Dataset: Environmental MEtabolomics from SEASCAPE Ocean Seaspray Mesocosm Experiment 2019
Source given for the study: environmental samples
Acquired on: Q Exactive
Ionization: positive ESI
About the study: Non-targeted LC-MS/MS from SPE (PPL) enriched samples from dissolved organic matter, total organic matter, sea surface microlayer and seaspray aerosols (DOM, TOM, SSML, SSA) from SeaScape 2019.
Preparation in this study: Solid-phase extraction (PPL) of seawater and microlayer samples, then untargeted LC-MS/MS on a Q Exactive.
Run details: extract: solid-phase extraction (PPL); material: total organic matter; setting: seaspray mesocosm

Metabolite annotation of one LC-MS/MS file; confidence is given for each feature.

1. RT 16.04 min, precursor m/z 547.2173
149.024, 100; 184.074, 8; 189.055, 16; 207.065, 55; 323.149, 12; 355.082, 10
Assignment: Best ion formula, uncertain: C28H35O11+. Confidence 0.58.
Assigned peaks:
  355.082: C19H15O7+
  323.149: C17H23O6+
  207.065: C11H11O4+
  189.055: C11H9O3+
  149.024: C8H5O3+

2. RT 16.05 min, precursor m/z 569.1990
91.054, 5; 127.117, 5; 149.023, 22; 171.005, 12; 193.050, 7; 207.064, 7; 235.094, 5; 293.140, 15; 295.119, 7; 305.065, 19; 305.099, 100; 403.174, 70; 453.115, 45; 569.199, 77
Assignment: Ion C28H34NaO11+, likely [M+Na]+ of C28H34O11; structure open. Likely class: Carboxylic acids and derivatives. Confidence 0.94.
Assigned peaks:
  569.199: C28H34NaO11+ precursor
  453.115: C22H22NaO9+
  403.174: C20H28NaO7+
  305.099: C14H18NaO6+
  305.065: C15H13O7+
  235.094: C11H16NaO4+
  207.064: C11H11O4+
  193.050: C10H9O4+
  149.023: C8H5O3+
  91.054: C7H7+

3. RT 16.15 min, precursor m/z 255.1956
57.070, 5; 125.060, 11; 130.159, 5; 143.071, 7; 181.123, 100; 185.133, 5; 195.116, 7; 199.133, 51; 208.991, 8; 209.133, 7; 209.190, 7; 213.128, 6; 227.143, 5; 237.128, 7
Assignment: Ion C15H27O3+, likely [M+H]+ of C15H26O3; structure open. Confidence 0.91.
Assigned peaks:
  209.190: C14H25O+
  199.133: C11H19O3+
  185.133: C14H17+
  181.123: C11H17O2+
  143.071: C7H11O3+
  125.060: C7H9O2+
  57.070: C4H9+

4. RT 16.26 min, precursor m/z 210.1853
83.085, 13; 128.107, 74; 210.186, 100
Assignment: Ion C13H24NO+, likely [M+H]+ of C13H23NO; structure open. Confidence 0.97.
Assigned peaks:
  210.186: C13H24NO+ precursor
  128.107: C7H14NO+
  83.085: C6H11+
Possible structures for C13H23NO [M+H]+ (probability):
  40% N,N-dicyclohexylformamide, O=CN(C1CCCCC1)C1CCCCC1
  7% N-cyclohexylcyclohexanecarboxamide, O=C(NC1CCCCC1)C1CCCCC1
  53% something else

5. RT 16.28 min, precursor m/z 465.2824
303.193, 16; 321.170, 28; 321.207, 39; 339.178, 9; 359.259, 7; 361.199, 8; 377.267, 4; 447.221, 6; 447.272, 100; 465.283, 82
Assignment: Ion C24H42NaO7+, likely [M+Na]+ of C24H42O7; structure open. Confidence 0.98.
Assigned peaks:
  465.283: C24H42NaO7+ precursor
  447.272: C24H40NaO6+
  377.267: C21H38NaO4+
  361.199: C19H30NaO5+
  359.259: C23H35O3+
  339.178: C16H28NaO6+
  321.207: C19H29O4+
  303.193: C17H28NaO3+

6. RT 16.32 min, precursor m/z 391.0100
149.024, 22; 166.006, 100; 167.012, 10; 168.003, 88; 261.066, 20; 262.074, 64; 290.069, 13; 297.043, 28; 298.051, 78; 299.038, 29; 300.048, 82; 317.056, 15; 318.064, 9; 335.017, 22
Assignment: Unknown.

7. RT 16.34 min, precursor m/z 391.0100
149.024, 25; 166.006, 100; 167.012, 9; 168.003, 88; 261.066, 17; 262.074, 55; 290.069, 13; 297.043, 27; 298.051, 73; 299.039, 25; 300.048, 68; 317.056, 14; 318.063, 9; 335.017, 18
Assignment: Unassigned.

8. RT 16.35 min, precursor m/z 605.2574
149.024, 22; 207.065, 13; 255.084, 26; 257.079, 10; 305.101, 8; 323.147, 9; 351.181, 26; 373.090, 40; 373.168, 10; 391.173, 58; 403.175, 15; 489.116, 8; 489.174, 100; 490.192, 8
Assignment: Ion C29H42NaO12+, likely [M+Na]+ of C29H42O12; structure open. Confidence 0.93.
Assigned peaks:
  489.174: C23H30NaO10+
  403.175: C22H27O7+
  391.173: C19H28NaO7+
  373.090: C17H18NaO8+
  351.181: C19H27O6+
  323.147: C15H24NaO6+
  305.101: C16H17O6+
  257.079: C13H14NaO4+
  255.084: C10H16NaO6+
  207.065: C11H11O4+
  149.024: C8H5O3+

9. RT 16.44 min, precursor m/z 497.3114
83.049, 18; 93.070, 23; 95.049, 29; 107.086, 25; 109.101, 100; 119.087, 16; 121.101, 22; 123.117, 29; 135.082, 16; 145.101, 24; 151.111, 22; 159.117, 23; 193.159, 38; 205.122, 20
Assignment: Composition C27H45O8+; not identified further. Confidence 0.97.
Assigned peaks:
  205.122: C13H17O2+
  193.159: C13H21O+
  159.117: C12H15+
  151.111: C10H15O+
  145.101: C11H13+
  123.117: C9H15+
  121.101: C9H13+
  109.101: C8H13+
  107.086: C8H11+
  95.049: C6H7O+
  93.070: C7H9+
  83.049: C5H7O+

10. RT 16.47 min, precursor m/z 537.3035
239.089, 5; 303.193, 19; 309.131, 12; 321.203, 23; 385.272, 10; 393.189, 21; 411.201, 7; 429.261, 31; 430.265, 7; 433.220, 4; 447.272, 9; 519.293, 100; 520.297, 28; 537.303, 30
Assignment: Ion C27H46NaO9+, likely [M+Na]+ of C27H46O9; structure open. Confidence 0.98.
Assigned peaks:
  537.303: C27H46NaO9+ precursor
  519.293: C27H44NaO8+
  447.272: C24H40NaO6+
  433.220: C22H34NaO7+
  429.261: C24H38NaO5+
  411.201: C21H31O8+
  393.189: C19H30NaO7+
  385.272: C23H38NaO3+
  321.203: C17H30NaO4+
  309.131: C14H22NaO6+
  303.193: C17H28NaO3+
  239.089: C10H16NaO5+

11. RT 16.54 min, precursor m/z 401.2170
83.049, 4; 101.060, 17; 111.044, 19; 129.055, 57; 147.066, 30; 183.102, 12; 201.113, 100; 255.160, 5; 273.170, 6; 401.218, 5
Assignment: Composition C20H33O8+; not identified further. Likely class: Carboxylic acids and derivatives. Confidence 1.00.
Assigned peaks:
  401.218: C20H33O8+ precursor
  273.170: C14H25O5+
  255.160: C14H23O4+
  201.113: C10H17O4+
  183.102: C10H15O3+
  147.066: C6H11O4+
  129.055: C6H9O3+
  111.044: C6H7O2+
  101.060: C5H9O2+
  83.049: C5H7O+

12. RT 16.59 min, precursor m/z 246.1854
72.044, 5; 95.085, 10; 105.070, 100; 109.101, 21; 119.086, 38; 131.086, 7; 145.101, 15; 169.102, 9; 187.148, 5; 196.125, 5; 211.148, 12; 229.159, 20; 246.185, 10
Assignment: Composition C16H24NO+; not identified further. Confidence 1.00.
Assigned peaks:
  246.185: C16H24NO+ precursor
  229.159: C16H21O+
  211.148: C16H19+
  187.148: C14H19+
  169.102: C13H13+
  145.101: C11H13+
  131.086: C10H11+
  119.086: C9H11+
  109.101: C8H13+
  105.070: C8H9+
  95.085: C7H11+
  72.044: C3H6NO+
